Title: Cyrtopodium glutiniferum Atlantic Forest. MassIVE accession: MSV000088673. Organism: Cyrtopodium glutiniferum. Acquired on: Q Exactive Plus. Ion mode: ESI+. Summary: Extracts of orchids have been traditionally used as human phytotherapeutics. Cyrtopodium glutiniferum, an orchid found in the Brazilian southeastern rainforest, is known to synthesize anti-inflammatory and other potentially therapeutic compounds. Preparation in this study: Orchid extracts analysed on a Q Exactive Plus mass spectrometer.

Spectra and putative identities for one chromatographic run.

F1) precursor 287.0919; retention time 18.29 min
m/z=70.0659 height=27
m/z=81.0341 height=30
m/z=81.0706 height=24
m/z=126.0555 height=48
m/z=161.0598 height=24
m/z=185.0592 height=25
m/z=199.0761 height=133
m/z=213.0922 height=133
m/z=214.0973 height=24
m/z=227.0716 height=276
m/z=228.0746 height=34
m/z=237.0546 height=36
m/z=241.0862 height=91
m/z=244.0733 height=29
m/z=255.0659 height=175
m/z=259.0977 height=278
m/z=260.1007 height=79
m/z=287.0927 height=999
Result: Composition C16H15O5+; not identified further.
Peaks:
m/z 81.0341 C5H5O+
m/z 81.0706 C6H9+
m/z 161.0598 C10H9O2+ (loss of C6H6O3)
m/z 199.0761 C13H11O2+ (loss of C3H4O3)
m/z 213.0922 C14H13O2+ (loss of C2H2O3)
m/z 227.0716 C14H11O3+ (loss of C2H4O2)
m/z 255.0659 C15H11O4+ (loss of CH4O)
m/z 259.0977 C15H15O4+ (loss of CO)
m/z 287.0927 C16H15O5+ precursor

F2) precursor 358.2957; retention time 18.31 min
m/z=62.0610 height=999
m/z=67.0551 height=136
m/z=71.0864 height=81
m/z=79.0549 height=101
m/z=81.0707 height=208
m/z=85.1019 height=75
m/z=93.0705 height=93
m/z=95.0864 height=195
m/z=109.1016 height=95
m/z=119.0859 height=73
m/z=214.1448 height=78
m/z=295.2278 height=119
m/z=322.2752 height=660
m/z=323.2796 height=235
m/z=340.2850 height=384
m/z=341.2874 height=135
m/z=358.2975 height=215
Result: Composition C20H40NO4+; not identified further.
Peaks:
m/z 62.0610 C2H8NO+
m/z 67.0551 C5H7+
m/z 71.0864 C5H11+
m/z 79.0549 C6H7+
m/z 81.0707 C6H9+
m/z 85.1019 C6H13+
m/z 93.0705 C7H9+
m/z 95.0864 C7H11+
m/z 109.1016 C8H13+
m/z 119.0859 C9H11+
m/z 214.1448 C11H20NO3+ (loss of C9H20O)
m/z 295.2278 C18H31O3+ (loss of C2H9NO)
m/z 322.2752 C20H36NO2+ (loss of 2 H2O)
m/z 358.2975 C20H40NO4+ precursor

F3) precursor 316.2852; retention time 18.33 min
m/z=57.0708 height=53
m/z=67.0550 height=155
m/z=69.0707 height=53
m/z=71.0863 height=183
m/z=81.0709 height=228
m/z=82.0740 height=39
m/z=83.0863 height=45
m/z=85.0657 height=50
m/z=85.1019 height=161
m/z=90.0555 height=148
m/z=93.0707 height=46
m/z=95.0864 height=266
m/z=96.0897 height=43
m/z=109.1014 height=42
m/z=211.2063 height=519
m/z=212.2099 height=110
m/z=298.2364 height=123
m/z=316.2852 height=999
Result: Composition C18H38NO3+; not identified further.
Peaks:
m/z 57.0708 C4H9+
m/z 67.0550 C5H7+
m/z 69.0707 C5H9+
m/z 71.0863 C5H11+
m/z 81.0709 C6H9+
m/z 83.0863 C6H11+
m/z 85.0657 C5H9O+
m/z 85.1019 C6H13+
m/z 90.0555 C3H8NO2+
m/z 93.0707 C7H9+
m/z 95.0864 C7H11+
m/z 109.1014 C8H13+
m/z 211.2063 C14H27O+ (loss of C4H11NO2)
m/z 316.2852 C18H38NO3+ precursor

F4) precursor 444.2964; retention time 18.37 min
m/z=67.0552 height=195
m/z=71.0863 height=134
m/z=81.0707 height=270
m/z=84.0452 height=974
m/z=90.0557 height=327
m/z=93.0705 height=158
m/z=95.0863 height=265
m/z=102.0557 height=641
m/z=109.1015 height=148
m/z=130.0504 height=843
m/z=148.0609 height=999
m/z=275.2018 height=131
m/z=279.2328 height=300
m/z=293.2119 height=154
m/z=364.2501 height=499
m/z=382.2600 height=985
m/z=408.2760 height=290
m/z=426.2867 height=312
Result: Ion C23H42NO7+, likely [M+H]+ of C23H41NO7; structure open.
Candidates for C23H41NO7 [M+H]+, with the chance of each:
2-(17-carboxyheptadecanoylamino)pentanedioic acid, O=C(O)CCCCCCCCCCCCCCCCC(=O)NC(CCC(=O)O)C(=O)O (0.10)
something else (0.90)
Peaks:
m/z 67.0552 C5H7+
m/z 71.0863 C5H11+
m/z 81.0707 C6H9+
m/z 84.0452 C4H6NO+
m/z 90.0557 C3H8NO2+
m/z 93.0705 C7H9+
m/z 95.0863 C7H11+
m/z 102.0557 C4H8NO2+
m/z 109.1015 C8H13+
m/z 130.0504 C5H8NO3+
m/z 148.0609 C5H10NO4+
m/z 279.2328 C18H31O2+ (loss of C5H11NO5)
m/z 293.2119 C18H29O3+ (loss of C5H13NO4)
m/z 364.2501 C21H34NO4+ (loss of C2H8O3)
m/z 382.2600 C21H36NO5+ (loss of C2H6O2)
m/z 408.2760 C23H38NO5+ (loss of 2 H2O)
m/z 426.2867 C23H40NO6+ (loss of H2O)

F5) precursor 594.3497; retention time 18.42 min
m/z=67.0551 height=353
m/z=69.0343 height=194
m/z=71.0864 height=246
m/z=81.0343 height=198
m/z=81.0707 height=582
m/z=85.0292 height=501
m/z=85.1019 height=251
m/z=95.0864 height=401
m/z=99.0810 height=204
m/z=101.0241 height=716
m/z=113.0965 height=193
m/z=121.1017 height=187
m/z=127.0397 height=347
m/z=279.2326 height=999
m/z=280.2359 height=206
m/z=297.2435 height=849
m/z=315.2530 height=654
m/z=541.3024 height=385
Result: Ion C28H52NO12+, likely [M+NH4]+ of C28H48O12; structure open.
Peaks:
m/z 67.0551 C5H7+
m/z 69.0343 C4H5O+
m/z 71.0864 C5H11+
m/z 81.0343 C5H5O+
m/z 81.0707 C6H9+
m/z 85.0292 C4H5O2+
m/z 85.1019 C6H13+
m/z 95.0864 C7H11+
m/z 99.0810 C6H11O+
m/z 101.0241 C4H5O3+
m/z 113.0965 C7H13O+
m/z 121.1017 C9H13+
m/z 127.0397 C6H7O3+
m/z 279.2326 C18H31O2+
m/z 297.2435 C18H33O3+
m/z 541.3024 C28H45O10+ (loss of 2 H2O + NH3)

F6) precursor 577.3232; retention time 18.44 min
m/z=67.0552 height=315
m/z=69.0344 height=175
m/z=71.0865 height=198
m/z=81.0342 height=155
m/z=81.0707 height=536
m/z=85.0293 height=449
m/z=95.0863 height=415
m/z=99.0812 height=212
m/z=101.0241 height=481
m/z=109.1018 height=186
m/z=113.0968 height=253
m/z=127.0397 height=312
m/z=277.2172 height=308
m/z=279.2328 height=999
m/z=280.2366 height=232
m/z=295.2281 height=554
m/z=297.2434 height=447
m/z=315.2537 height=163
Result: Composition C28H49O12+; not identified further.
Peaks:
m/z 67.0552 C5H7+
m/z 69.0344 C4H5O+
m/z 71.0865 C5H11+
m/z 81.0342 C5H5O+
m/z 81.0707 C6H9+
m/z 85.0293 C4H5O2+
m/z 95.0863 C7H11+
m/z 99.0812 C6H11O+
m/z 101.0241 C4H5O3+
m/z 109.1018 C8H13+
m/z 113.0968 C7H13O+
m/z 127.0397 C6H7O3+
m/z 277.2172 C18H29O2+
m/z 279.2328 C18H31O2+
m/z 295.2281 C18H31O3+
m/z 297.2434 C18H33O3+
m/z 315.2537 C18H35O4+

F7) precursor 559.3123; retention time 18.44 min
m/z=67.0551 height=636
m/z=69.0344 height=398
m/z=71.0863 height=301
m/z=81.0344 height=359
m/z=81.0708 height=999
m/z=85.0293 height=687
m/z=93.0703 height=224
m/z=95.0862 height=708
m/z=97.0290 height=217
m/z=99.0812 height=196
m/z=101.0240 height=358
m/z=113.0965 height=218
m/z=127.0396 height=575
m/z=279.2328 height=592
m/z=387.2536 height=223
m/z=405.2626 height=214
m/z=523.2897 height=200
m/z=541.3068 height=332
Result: Composition C28H47O11+; not identified further.
Peaks:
m/z 67.0551 C5H7+
m/z 69.0344 C4H5O+
m/z 71.0863 C5H11+
m/z 81.0344 C5H5O+
m/z 81.0708 C6H9+
m/z 85.0293 C4H5O2+
m/z 93.0703 C7H9+
m/z 95.0862 C7H11+
m/z 97.0290 C5H5O2+
m/z 99.0812 C6H11O+
m/z 101.0240 C4H5O3+
m/z 113.0965 C7H13O+
m/z 127.0396 C6H7O3+
m/z 279.2328 C18H31O2+

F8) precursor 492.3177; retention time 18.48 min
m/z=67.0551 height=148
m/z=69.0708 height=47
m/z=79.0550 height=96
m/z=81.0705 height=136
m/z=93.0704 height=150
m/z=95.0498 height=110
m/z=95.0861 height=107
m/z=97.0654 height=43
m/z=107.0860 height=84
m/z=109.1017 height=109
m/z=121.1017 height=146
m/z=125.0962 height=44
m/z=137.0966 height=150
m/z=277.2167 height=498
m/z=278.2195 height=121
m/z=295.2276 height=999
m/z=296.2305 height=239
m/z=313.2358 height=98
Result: Ion C24H46NO9+, likely [M+NH4]+ of C24H42O9; structure open.
Peaks:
m/z 67.0551 C5H7+
m/z 69.0708 C5H9+
m/z 79.0550 C6H7+
m/z 81.0705 C6H9+
m/z 93.0704 C7H9+
m/z 95.0498 C6H7O+
m/z 95.0861 C7H11+
m/z 97.0654 C6H9O+
m/z 107.0860 C8H11+
m/z 109.1017 C8H13+
m/z 121.1017 C9H13+
m/z 125.0962 C8H13O+
m/z 137.0966 C9H13O+
m/z 295.2276 C18H31O3+ (loss of C6H15NO6)

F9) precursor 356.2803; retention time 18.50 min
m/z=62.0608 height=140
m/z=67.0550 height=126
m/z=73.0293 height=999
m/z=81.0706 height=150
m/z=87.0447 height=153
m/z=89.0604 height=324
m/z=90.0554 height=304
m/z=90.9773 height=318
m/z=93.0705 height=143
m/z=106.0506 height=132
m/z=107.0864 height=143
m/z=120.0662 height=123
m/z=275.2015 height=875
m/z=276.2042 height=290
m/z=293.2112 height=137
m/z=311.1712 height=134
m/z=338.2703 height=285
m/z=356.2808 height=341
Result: Composition C20H38NO4+; not identified further.
Peaks:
m/z 62.0608 C2H8NO+
m/z 67.0550 C5H7+
m/z 73.0293 C3H5O2+
m/z 81.0706 C6H9+
m/z 87.0447 C4H7O2+
m/z 90.0554 C3H8NO2+
m/z 93.0705 C7H9+
m/z 106.0506 C3H8NO3+
m/z 107.0864 C8H11+
m/z 120.0662 C4H10NO3+
m/z 275.2015 C18H27O2+ (loss of C2H11NO2)
m/z 338.2703 C20H36NO3+ (loss of H2O)
m/z 356.2808 C20H38NO4+ precursor

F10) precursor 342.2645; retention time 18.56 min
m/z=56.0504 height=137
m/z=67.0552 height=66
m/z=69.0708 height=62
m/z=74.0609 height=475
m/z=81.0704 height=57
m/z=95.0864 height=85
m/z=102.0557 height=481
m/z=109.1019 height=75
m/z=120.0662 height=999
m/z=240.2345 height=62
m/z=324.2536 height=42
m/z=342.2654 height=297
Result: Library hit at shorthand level: FA 15:1 amide of threonine | C19H35NO4 | [M+H]+.
Peaks:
m/z 56.0504 C3H6N+
m/z 67.0552 C5H7+
m/z 69.0708 C5H9+
m/z 74.0609 C3H8NO+
m/z 81.0704 C6H9+
m/z 95.0864 C7H11+
m/z 102.0557 C4H8NO2+
m/z 109.1019 C8H13+
m/z 120.0662 C4H10NO3+
m/z 342.2654 C19H36NO4+ precursor

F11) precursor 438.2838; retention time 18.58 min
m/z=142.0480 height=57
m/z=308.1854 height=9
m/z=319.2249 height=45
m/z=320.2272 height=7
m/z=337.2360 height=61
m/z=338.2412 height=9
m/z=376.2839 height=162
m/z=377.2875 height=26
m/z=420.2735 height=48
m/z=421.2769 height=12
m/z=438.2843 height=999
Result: Ion C22H41NNaO6+, likely [M+Na]+ of C22H41NO6; structure open.
Candidates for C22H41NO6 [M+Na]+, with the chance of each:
CC(O)C(NC(=O)CCCCCCCC1OC1CCCCCCCCO)C(=O)O (in silico) (0.07)
CC(O)C(NC(=O)CCCCCCCCCCCCCCCCC(=O)O)C(=O)O (in silico) (0.06)
something else (0.87)
Peaks:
m/z 142.0480 C4H9NNaO3+
m/z 308.1854 C15H27NNaO4+ (loss of C7H14O2)
m/z 337.2360 C18H34NaO4+ (loss of C4H7NO2)
m/z 376.2839 C21H39NNaO3+ (loss of CH2O3)
m/z 420.2735 C22H39NNaO5+ (loss of H2O)
m/z 438.2843 C22H41NNaO6+ precursor

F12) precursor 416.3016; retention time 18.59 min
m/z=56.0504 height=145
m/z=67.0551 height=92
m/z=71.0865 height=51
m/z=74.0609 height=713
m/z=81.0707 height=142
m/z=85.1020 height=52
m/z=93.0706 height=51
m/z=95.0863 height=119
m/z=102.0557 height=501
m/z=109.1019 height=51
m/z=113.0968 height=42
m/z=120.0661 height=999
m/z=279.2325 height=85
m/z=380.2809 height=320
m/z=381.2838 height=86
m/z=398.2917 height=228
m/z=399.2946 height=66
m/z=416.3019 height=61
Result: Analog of 3-hydroxyhexadecanoyl homoserine (CCCCCCCCCCCCCC(O)CC(=O)NC(CCO)C(=O)O); mass difference +42.0106, +C2H2O. That gives C22H41NO6 ([M+H]+). The formula is firmer than the structure.
Peaks:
m/z 56.0504 C3H6N+
m/z 67.0551 C5H7+
m/z 71.0865 C5H11+
m/z 74.0609 C3H8NO+
m/z 81.0707 C6H9+
m/z 85.1020 C6H13+
m/z 93.0706 C7H9+
m/z 95.0863 C7H11+
m/z 102.0557 C4H8NO2+
m/z 109.1019 C8H13+
m/z 113.0968 C7H13O+
m/z 120.0661 C4H10NO3+
m/z 279.2325 C18H31O2+ (loss of C4H11NO4)
m/z 380.2809 C22H38NO4+ (loss of 2 H2O)
m/z 398.2917 C22H40NO5+ (loss of H2O)
m/z 416.3019 C22H42NO6+ precursor

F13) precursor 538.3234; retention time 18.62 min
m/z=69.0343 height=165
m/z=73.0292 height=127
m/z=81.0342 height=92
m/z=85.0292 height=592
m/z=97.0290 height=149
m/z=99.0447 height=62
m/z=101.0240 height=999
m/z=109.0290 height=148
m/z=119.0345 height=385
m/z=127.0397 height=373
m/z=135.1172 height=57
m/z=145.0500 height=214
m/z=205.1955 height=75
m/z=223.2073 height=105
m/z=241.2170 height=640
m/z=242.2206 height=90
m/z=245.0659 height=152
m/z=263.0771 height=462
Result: Ion C25H48NO11+, likely [M+NH4]+ of C25H44O11; structure open.
Peaks:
m/z 69.0343 C4H5O+
m/z 73.0292 C3H5O2+
m/z 81.0342 C5H5O+
m/z 85.0292 C4H5O2+
m/z 97.0290 C5H5O2+
m/z 99.0447 C5H7O2+
m/z 101.0240 C4H5O3+
m/z 109.0290 C6H5O2+
m/z 119.0345 C4H7O4+
m/z 127.0397 C6H7O3+
m/z 135.1172 C10H15+
m/z 145.0500 C6H9O4+
m/z 205.1955 C15H25+
m/z 223.2073 C15H27O+
m/z 241.2170 C15H29O2+
m/z 245.0659 C10H13O7+
m/z 263.0771 C10H15O8+

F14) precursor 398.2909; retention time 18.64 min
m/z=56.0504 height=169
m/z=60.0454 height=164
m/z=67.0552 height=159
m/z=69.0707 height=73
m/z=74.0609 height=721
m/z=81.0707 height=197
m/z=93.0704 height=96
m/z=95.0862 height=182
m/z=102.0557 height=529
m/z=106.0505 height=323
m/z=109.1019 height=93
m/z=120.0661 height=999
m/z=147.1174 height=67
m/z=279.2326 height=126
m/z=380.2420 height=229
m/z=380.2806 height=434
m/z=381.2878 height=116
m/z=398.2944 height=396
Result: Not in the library, but it fragments like FA 14:1 amide of threonine offset by +70.0419 = +C4H6O. Likely C22H39NO5, observed as [M+H]+. The link is tentative. May be an in-source fragment of F12.
Peaks:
m/z 56.0504 C3H6N+
m/z 60.0454 C2H6NO+
m/z 67.0552 C5H7+
m/z 69.0707 C5H9+
m/z 74.0609 C3H8NO+
m/z 81.0707 C6H9+
m/z 93.0704 C7H9+
m/z 95.0862 C7H11+
m/z 102.0557 C4H8NO2+
m/z 106.0505 C3H8NO3+
m/z 109.1019 C8H13+
m/z 120.0661 C4H10NO3+
m/z 279.2326 C18H31O2+ (loss of C4H9NO3)
m/z 380.2806 C22H38NO4+ (loss of H2O)
m/z 398.2944 C22H40NO5+ precursor

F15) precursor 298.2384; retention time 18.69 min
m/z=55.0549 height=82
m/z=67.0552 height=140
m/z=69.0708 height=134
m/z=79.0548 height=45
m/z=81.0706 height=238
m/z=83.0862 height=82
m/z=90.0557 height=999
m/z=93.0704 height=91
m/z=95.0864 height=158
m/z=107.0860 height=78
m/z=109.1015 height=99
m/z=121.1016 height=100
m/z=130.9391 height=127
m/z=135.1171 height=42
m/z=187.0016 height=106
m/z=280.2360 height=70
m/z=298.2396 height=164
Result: Ion C17H32NO3+, likely [M+H]+ of C17H31NO3; structure open.
Peaks:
m/z 55.0549 C4H7+
m/z 67.0552 C5H7+
m/z 69.0708 C5H9+
m/z 79.0548 C6H7+
m/z 81.0706 C6H9+
m/z 83.0862 C6H11+
m/z 90.0557 C3H8NO2+
m/z 93.0704 C7H9+
m/z 95.0864 C7H11+
m/z 107.0860 C8H11+ (loss of C9H21NO3)
m/z 109.1015 C8H13+ (loss of C9H19NO3)
m/z 121.1016 C9H13+ (loss of C8H19NO3)
m/z 135.1171 C10H15+ (loss of C7H17NO3)
m/z 298.2396 C17H32NO3+ precursor

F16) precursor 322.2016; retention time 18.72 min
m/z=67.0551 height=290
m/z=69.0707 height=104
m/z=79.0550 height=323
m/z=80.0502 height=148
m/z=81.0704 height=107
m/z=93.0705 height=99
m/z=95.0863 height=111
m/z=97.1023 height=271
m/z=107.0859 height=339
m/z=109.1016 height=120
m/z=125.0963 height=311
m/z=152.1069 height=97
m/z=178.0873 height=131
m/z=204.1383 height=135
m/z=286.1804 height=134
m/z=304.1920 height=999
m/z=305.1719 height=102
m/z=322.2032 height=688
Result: Composition C18H28NO4+; not identified further.
Peaks:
m/z 67.0551 C5H7+
m/z 69.0707 C5H9+
m/z 79.0550 C6H7+
m/z 80.0502 C5H6N+
m/z 81.0704 C6H9+
m/z 93.0705 C7H9+
m/z 95.0863 C7H11+
m/z 97.1023 C7H13+
m/z 107.0859 C8H11+
m/z 109.1016 C8H13+
m/z 125.0963 C8H13O+ (loss of C10H15NO3)
m/z 152.1069 C9H14NO+ (loss of C9H14O3)
m/z 178.0873 C10H12NO2+ (loss of C8H16O2)
m/z 304.1920 C18H26NO3+ (loss of H2O)
m/z 322.2032 C18H28NO4+ precursor

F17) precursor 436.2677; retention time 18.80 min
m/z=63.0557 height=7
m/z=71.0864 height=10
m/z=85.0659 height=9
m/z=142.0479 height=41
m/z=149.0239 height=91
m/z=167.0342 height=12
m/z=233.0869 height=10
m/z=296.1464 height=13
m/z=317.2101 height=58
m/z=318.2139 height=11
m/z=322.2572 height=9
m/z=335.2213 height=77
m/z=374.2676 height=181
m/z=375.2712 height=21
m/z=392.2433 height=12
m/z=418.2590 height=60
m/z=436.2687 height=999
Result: Ion C22H39NNaO6+, likely [M+Na]+ of C22H39NO6; structure open.
Peaks:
m/z 71.0864 C5H11+
m/z 85.0659 C5H9O+
m/z 142.0479 C4H9NNaO3+
m/z 149.0239 C8H5O3+
m/z 167.0342 C8H7O4+
m/z 317.2101 C18H30NaO3+ (loss of C4H9NO3)
m/z 335.2213 C18H32NaO4+ (loss of C4H7NO2)
m/z 374.2676 C21H37NNaO3+ (loss of CH2O3)
m/z 392.2433 C20H35NNaO5+ (loss of C2H4O)
m/z 418.2590 C22H37NNaO5+ (loss of H2O)
m/z 436.2687 C22H39NNaO6+ precursor

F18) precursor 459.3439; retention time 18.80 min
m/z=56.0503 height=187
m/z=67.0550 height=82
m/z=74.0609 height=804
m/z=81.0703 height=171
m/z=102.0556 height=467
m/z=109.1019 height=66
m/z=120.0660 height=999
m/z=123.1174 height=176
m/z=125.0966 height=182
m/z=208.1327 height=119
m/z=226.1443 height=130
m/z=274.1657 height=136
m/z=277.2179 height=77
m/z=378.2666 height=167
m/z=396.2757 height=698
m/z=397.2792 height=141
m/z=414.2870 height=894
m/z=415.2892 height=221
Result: Ion C24H47N2O6+, likely [M+NH4]+ of C24H43NO6; structure open. Likely class: Carboxylic acids and derivatives.
Peaks:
m/z 56.0503 C3H6N+
m/z 67.0550 C5H7+
m/z 74.0609 C3H8NO+
m/z 81.0703 C6H9+
m/z 102.0556 C4H8NO2+
m/z 109.1019 C8H13+
m/z 120.0660 C4H10NO3+
m/z 123.1174 C9H15+
m/z 125.0966 C8H13O+
m/z 226.1443 C12H20NO3+
m/z 274.1657 C13H24NO5+ (loss of C11H23NO)
m/z 378.2666 C22H36NO4+ (loss of C2H11NO2)
m/z 396.2757 C22H38NO5+ (loss of C2H9NO)
m/z 414.2870 C22H40NO6+ (loss of C2H7N)

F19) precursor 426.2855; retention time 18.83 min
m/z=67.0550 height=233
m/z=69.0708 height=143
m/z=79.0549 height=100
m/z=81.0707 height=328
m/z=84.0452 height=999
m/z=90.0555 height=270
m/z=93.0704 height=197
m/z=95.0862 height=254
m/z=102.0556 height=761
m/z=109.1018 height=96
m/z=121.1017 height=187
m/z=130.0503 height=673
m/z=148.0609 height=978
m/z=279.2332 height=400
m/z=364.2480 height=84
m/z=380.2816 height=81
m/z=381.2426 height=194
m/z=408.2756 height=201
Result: Level 3: related to FA 19:2 amide of glutamic acid, with +O -CH2 (+1.9793 Da). Likely C23H39NO6, observed as [M+H]+. The scaffold is a hypothesis.
Peaks:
m/z 67.0550 C5H7+
m/z 69.0708 C5H9+
m/z 79.0549 C6H7+
m/z 81.0707 C6H9+
m/z 84.0452 C4H6NO+
m/z 93.0704 C7H9+
m/z 95.0862 C7H11+
m/z 102.0556 C4H8NO2+
m/z 109.1018 C8H13+
m/z 121.1017 C9H13+
m/z 130.0503 C5H8NO3+
m/z 148.0609 C5H10NO4+
m/z 279.2332 C18H31O2+ (loss of C5H9NO4)
m/z 380.2816 C22H38NO4+ (loss of CH2O2)

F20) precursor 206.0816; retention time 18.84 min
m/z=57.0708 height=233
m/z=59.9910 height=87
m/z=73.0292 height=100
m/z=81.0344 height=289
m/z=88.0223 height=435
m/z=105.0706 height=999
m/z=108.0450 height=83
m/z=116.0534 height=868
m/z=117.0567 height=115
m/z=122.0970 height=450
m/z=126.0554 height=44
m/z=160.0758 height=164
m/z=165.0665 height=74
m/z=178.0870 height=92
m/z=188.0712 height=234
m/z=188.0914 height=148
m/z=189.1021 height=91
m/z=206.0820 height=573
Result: Composition C11H12NO3+; not identified further.
Peaks:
m/z 73.0292 C3H5O2+ (loss of C8H7NO)
m/z 81.0344 C5H5O+ (loss of C6H7NO2)
m/z 105.0706 C8H9+ (loss of C3H3NO3)
m/z 108.0450 C6H6NO+ (loss of C5H6O2)
m/z 122.0970 C8H12N+ (loss of C3O3)
m/z 126.0554 C6H8NO2+ (loss of C5H4O)
m/z 160.0758 C10H10NO+ (loss of CH2O2)
m/z 178.0870 C10H12NO2+ (loss of CO)
m/z 188.0712 C11H10NO2+ (loss of H2O)
m/z 206.0820 C11H12NO3+ precursor

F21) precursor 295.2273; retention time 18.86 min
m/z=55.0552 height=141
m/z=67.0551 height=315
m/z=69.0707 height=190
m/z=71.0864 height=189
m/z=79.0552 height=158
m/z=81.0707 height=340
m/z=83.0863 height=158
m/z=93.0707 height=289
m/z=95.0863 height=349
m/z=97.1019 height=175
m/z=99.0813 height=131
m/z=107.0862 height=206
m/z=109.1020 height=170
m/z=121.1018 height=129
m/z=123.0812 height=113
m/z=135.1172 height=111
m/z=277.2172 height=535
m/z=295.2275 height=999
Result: Composition C18H31O3+; not identified further.
Peaks:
m/z 55.0552 C4H7+
m/z 67.0551 C5H7+
m/z 69.0707 C5H9+
m/z 71.0864 C5H11+
m/z 79.0552 C6H7+
m/z 81.0707 C6H9+
m/z 83.0863 C6H11+
m/z 93.0707 C7H9+
m/z 95.0863 C7H11+
m/z 97.1019 C7H13+ (loss of C11H18O3)
m/z 99.0813 C6H11O+ (loss of C12H20O2)
m/z 107.0862 C8H11+ (loss of C10H20O3)
m/z 109.1020 C8H13+ (loss of C10H18O3)
m/z 121.1018 C9H13+ (loss of C9H18O3)
m/z 123.0812 C8H11O+ (loss of C10H20O2)
m/z 135.1172 C10H15+ (loss of C8H16O3)
m/z 277.2172 C18H29O2+ (loss of H2O)
m/z 295.2275 C18H31O3+ precursor

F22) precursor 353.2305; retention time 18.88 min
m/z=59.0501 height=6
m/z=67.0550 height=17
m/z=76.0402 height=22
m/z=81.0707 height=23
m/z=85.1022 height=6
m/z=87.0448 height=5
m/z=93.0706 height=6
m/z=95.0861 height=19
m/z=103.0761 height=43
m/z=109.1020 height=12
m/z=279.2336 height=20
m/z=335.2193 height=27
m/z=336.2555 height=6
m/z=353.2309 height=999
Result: Ion C18H34NaO5+, likely [M+Na]+ of C18H34O5; structure open.
Peaks:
m/z 59.0501 C3H7O+
m/z 67.0550 C5H7+
m/z 81.0707 C6H9+
m/z 85.1022 C6H13+
m/z 87.0448 C4H7O2+
m/z 93.0706 C7H9+
m/z 95.0861 C7H11+
m/z 103.0761 C5H11O2+
m/z 109.1020 C8H13+
m/z 279.2336 C18H31O2+ (loss of H3NaO3)
m/z 353.2309 C18H34NaO5+ precursor

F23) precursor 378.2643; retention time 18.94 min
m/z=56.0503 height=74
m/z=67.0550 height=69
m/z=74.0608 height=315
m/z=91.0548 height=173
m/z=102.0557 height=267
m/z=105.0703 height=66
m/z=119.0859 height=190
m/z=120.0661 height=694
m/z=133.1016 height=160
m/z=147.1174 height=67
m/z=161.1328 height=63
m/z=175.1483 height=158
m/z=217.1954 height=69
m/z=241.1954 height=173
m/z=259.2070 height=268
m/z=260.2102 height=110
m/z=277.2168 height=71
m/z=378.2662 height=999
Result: Level 3: related to FA 20:4 amide of threonine, with -C2H4 (-28.0313 Da). Ion C22H36NO4+, neutral C22H35NO4. Likely change: C2H4 fewer (chain two carbons shorter). The formula is firmer than the structure.
Peaks:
m/z 56.0503 C3H6N+
m/z 67.0550 C5H7+
m/z 74.0608 C3H8NO+
m/z 91.0548 C7H7+
m/z 102.0557 C4H8NO2+
m/z 105.0703 C8H9+
m/z 119.0859 C9H11+
m/z 120.0661 C4H10NO3+
m/z 133.1016 C10H13+
m/z 147.1174 C11H15+
m/z 161.1328 C12H17+
m/z 175.1483 C13H19+
m/z 241.1954 C18H25+ (loss of C4H11NO4)
m/z 259.2070 C18H27O+ (loss of C4H9NO3)
m/z 378.2662 C22H36NO4+ precursor

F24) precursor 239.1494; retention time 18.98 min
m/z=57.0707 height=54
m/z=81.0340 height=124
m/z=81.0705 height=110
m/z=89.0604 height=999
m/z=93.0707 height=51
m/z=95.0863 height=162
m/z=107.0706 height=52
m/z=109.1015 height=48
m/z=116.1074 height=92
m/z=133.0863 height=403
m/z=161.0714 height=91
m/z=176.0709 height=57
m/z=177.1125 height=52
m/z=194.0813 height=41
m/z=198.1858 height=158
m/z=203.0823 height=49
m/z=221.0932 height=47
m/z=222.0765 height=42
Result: Ion C10H23O6+, likely [M+H]+ of C10H22O6; structure open.
Candidates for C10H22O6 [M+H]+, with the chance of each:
pentaethylene glycol, OCCOCCOCCOCCOCCO (0.31)
something else (0.69)
Peaks:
m/z 57.0707 C4H9+ (loss of C6H14O6)
m/z 81.0340 C5H5O+ (loss of C5H18O5)
m/z 81.0705 C6H9+ (loss of C4H14O6)
m/z 89.0604 C4H9O2+ (loss of C6H14O4)
m/z 93.0707 C7H9+ (loss of C3H14O6)
m/z 95.0863 C7H11+ (loss of C3H12O6)
m/z 107.0706 C4H11O3+ (loss of C6H12O3)
m/z 109.1015 C8H13+ (loss of C2H10O6)
m/z 133.0863 C6H13O3+ (loss of C4H10O3)
m/z 177.1125 C8H17O4+ (loss of C2H6O2)

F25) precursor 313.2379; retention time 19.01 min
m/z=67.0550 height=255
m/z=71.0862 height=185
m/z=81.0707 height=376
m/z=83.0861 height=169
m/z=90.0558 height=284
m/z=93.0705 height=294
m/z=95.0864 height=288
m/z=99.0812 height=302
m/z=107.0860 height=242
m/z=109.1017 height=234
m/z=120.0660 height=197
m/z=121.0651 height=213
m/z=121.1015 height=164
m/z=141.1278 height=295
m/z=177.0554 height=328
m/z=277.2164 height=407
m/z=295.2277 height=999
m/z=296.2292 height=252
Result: Composition C18H33O4+; not identified further.
Peaks:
m/z 67.0550 C5H7+
m/z 71.0862 C5H11+
m/z 81.0707 C6H9+
m/z 83.0861 C6H11+
m/z 93.0705 C7H9+
m/z 95.0864 C7H11+
m/z 99.0812 C6H11O+
m/z 107.0860 C8H11+
m/z 109.1017 C8H13+
m/z 121.0651 C8H9O+ (loss of C10H24O3)
m/z 121.1015 C9H13+ (loss of C9H20O4)
m/z 141.1278 C9H17O+ (loss of C9H16O3)
m/z 295.2277 C18H31O3+ (loss of H2O)

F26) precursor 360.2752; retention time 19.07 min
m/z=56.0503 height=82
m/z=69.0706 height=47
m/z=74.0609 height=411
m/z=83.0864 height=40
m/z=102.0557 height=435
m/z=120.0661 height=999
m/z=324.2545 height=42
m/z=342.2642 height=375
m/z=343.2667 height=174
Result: Ion C19H38NO5+, likely [M+H]+ of C19H37NO5; structure open.
Peaks:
m/z 56.0503 C3H6N+
m/z 69.0706 C5H9+
m/z 74.0609 C3H8NO+
m/z 83.0864 C6H11+
m/z 102.0557 C4H8NO2+
m/z 120.0661 C4H10NO3+
m/z 324.2545 C19H34NO3+ (loss of 2 H2O)

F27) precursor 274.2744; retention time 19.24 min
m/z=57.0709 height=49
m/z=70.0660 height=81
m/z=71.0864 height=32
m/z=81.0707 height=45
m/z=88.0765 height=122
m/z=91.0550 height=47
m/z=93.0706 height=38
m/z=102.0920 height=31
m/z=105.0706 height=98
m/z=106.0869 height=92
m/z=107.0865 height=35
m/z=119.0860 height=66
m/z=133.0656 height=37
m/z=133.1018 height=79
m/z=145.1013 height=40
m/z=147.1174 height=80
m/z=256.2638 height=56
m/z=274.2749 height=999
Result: Composition C16H36NO2+; not identified further.
Peaks:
m/z 57.0709 C4H9+
m/z 71.0864 C5H11+
m/z 81.0707 C6H9+ (loss of C10H27NO2)
m/z 93.0706 C7H9+ (loss of C9H27NO2)
m/z 107.0865 C8H11+ (loss of C8H25NO2)
m/z 274.2749 C16H36NO2+ precursor

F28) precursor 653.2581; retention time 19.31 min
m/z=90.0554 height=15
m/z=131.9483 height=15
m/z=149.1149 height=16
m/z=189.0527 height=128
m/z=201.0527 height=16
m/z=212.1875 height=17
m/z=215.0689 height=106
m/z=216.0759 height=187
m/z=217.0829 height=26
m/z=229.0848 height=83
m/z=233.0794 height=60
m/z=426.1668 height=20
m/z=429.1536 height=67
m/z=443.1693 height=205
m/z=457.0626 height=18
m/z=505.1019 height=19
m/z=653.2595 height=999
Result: Ion C33H42NaO12+, likely [M+Na]+ of C33H42O12; structure open.
Peaks:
m/z 189.0527 C9H10NaO3+
m/z 201.0527 C10H10NaO3+
m/z 215.0689 C11H12NaO3+
m/z 216.0759 C11H13NaO3+•
m/z 229.0848 C12H14NaO3+
m/z 233.0794 C11H14NaO4+
m/z 429.1536 C21H26NaO8+
m/z 443.1693 C22H28NaO8+
m/z 653.2595 C33H42NaO12+ precursor

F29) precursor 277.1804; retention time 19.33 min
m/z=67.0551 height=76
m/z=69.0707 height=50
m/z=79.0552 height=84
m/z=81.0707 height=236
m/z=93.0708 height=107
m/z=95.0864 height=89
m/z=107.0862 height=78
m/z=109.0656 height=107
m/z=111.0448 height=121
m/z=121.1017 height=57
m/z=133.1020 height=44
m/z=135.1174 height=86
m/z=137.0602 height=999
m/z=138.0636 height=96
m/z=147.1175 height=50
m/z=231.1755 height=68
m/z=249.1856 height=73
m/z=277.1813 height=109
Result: Composition C17H25O3+; not identified further.
Peaks:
m/z 67.0551 C5H7+
m/z 69.0707 C5H9+
m/z 79.0552 C6H7+ (loss of C11H18O3)
m/z 81.0707 C6H9+ (loss of C11H16O3)
m/z 93.0708 C7H9+ (loss of C10H16O3)
m/z 95.0864 C7H11+ (loss of C10H14O3)
m/z 107.0862 C8H11+ (loss of C9H14O3)
m/z 109.0656 C7H9O+ (loss of C10H16O2)
m/z 111.0448 C6H7O2+ (loss of C11H18O)
m/z 121.1017 C9H13+ (loss of C8H12O3)
m/z 133.1020 C10H13+ (loss of C7H12O3)
m/z 135.1174 C10H15+ (loss of C7H10O3)
m/z 137.0602 C8H9O2+ (loss of C9H16O)
m/z 147.1175 C11H15+ (loss of C6H10O3)
m/z 231.1755 C16H23O+ (loss of CH2O2)
m/z 249.1856 C16H25O2+ (loss of CO)
m/z 277.1813 C17H25O3+ precursor
